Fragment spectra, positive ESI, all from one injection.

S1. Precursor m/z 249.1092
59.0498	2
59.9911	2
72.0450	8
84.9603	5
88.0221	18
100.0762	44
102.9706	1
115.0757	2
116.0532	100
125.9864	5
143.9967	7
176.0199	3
Likely formula C10H20N2OS2 ([M+H]+, ion C10H21N2OS2+). Estimated probability 0.97. Retention 1217 s.
Assigned peaks: 116.0532: C5H10NS+ loss of C5H11NOS; 100.0762: C5H10NO+ loss of C5H11NS2; 88.0221: C3H6NS+ loss of C7H15NOS; 72.0450: C3H6NO+ loss of C7H15NS2
Chance of each structure for C10H20N2OS2 [M+H]+: 0.21 CCN(CC)C(=O)SC(=S)N(CC)CC (in silico); 0.79 other

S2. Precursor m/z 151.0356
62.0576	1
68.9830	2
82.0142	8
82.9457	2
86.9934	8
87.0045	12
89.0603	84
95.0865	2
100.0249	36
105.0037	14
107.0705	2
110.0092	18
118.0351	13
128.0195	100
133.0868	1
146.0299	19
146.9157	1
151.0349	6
No annotation. Retention 1263 s.

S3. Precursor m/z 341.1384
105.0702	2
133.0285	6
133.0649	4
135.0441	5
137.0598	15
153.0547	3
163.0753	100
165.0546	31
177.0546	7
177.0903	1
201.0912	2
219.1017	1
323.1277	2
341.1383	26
Composition C20H21O5+; not identified further. Estimated probability 1.00. Retention 1226 s.
Assigned peaks: 341.1383: C20H21O5+ (precursor); 177.0546: C10H9O3+ loss of C10H12O2; 165.0546: C9H9O3+ loss of C11H12O2; 163.0753: C10H11O2+ loss of C10H10O3; 137.0598: C8H9O2+; 135.0441: C8H7O2+; 133.0285: C8H5O2+

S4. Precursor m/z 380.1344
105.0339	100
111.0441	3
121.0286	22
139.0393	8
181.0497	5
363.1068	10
Ion C18H22NO8+; neutral C18H18O8, RDBE 10; structure open. Retention 1240 s.
Assigned peaks: 181.0497: C9H9O4+ loss of C9H13NO4; 139.0393: C7H7O3+; 121.0286: C7H5O2+; 105.0339: C7H5O+

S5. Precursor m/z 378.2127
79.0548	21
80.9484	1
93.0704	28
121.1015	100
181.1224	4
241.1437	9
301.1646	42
Likely formula C17H28O8 ([M+NH4]+, ion C17H32NO8+). Estimated probability 0.96. Retention 1235 s.
Assigned peaks: 301.1646: C15H25O6+ loss of C2H7NO2; 241.1437: C13H21O4+ loss of C4H11NO4; 121.1015: C9H13+; 93.0704: C7H9+; 79.0548: C6H7+
Chance of each structure for C17H28O8 [M+NH4]+: 0.21 4,6,8-triacetyloxynonan-2-yl acetate, CC(=O)OC(C)CC(CC(CC(C)OC(C)=O)OC(C)=O)OC(C)=O; 0.14 [5-acetyloxy-3,3-bis(2-acetyloxyethyl)pentyl] acetate, CC(=O)OCCC(CCOC(C)=O)(CCOC(C)=O)CCOC(C)=O; 0.06 [(2R,3R,4R,5S)-3,4,5-triacetyloxynonan-2-yl] acetate, CCCCC(OC(C)=O)C(OC(C)=O)C(OC(C)=O)C(C)OC(C)=O; 0.59 other

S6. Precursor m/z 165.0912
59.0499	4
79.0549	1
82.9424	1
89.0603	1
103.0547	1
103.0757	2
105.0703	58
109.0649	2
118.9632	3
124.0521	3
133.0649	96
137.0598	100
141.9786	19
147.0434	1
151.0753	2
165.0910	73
Composition C10H13O2+; not identified further. Class: Phenols. Estimated probability 1.00. Retention 1215 s.
Assigned peaks: 165.0910: C10H13O2+ (precursor); 137.0598: C8H9O2+ loss of C2H4; 133.0649: C9H9O+ loss of CH4O; 105.0703: C8H9+ loss of C2H4O2

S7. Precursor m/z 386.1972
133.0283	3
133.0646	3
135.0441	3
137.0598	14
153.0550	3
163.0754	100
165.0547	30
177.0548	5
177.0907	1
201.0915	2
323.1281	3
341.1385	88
C22H28NO5+ fits the precursor and fragments; [M+H]+ of C22H27NO5. Structure not assigned. Retention 1228 s.
Assigned peaks: 341.1385: C20H21O5+ loss of C2H7N; 177.0548: C10H9O3+; 165.0547: C9H9O3+; 163.0754: C10H11O2+; 137.0598: C8H9O2+

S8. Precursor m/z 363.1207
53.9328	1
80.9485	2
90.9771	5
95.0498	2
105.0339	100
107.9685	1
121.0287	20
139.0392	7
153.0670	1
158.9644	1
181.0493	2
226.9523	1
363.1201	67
Composition C20H20NaO5+; not identified further. Another ion of the same compound would help confirm this. Estimated probability 0.98. Retention 1256 s.
Assigned peaks: 363.1201: C20H20NaO5+ (precursor); 139.0392: C7H7O3+; 121.0287: C7H5O2+; 105.0339: C7H5O+

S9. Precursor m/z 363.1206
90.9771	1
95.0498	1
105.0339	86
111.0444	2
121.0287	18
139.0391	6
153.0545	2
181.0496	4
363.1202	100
Composition C20H20NaO5+; not identified further. Another ion of the same compound would help confirm this. Estimated probability 0.98. Retention 1221 s.
Assigned peaks: 363.1202: C20H20NaO5+ (precursor); 181.0496: C9H9O4+ loss of C11H11NaO; 139.0391: C7H7O3+; 121.0287: C7H5O2+; 105.0339: C7H5O+

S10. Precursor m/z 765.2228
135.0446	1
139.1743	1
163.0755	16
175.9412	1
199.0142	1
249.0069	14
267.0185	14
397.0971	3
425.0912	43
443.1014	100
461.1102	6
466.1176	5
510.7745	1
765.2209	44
Composition C33H42NaO19+; not identified further. Estimated probability 0.92. Retention 1228 s.
Assigned peaks: 765.2209: C33H42NaO19+ (precursor); 443.1014: C13H24NaO15+; 425.0912: C13H22NaO14+; 163.0755: C10H11O2+

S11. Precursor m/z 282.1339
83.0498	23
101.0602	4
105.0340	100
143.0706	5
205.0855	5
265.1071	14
Composition C14H20NO5+; not identified further. Class: Benzene and substituted derivatives. Estimated probability 0.98. Retention 1248 s.
Assigned peaks: 265.1071: C14H17O5+ loss of NH3; 205.0855: C12H13O3+ loss of C2H7NO2; 143.0706: C7H11O3+ loss of C7H9NO2; 105.0340: C7H5O+ loss of C7H15NO4; 83.0498: C5H7O+ loss of C9H13NO4

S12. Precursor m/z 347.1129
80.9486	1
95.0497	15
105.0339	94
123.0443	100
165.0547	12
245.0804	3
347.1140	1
Composition C18H19O7+; not identified further. Class: Benzene and substituted derivatives. Estimated probability 1.00. Retention 1241 s.
Assigned peaks: 347.1140: C18H19O7+ (precursor); 165.0547: C9H9O3+ loss of C9H10O4; 123.0443: C7H7O2+; 105.0339: C7H5O+; 95.0497: C6H7O+
Chance of each structure: 0.13 CC(=O)OC1C=CC2OC2(COC(=O)c2ccccc2)C1OC(C)=O as [M+H]+; 0.03 CC(=O)OC1C=CC(O)C(O)(COC(=O)c2ccccc2)C1OC(C)=O as [M+H-H2O]+; 0.84 other

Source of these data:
Species: Piper nigrum
MS platform: Q Exactive
Material: leaf
Project: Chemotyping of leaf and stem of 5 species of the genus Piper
Tags: piper
MassIVE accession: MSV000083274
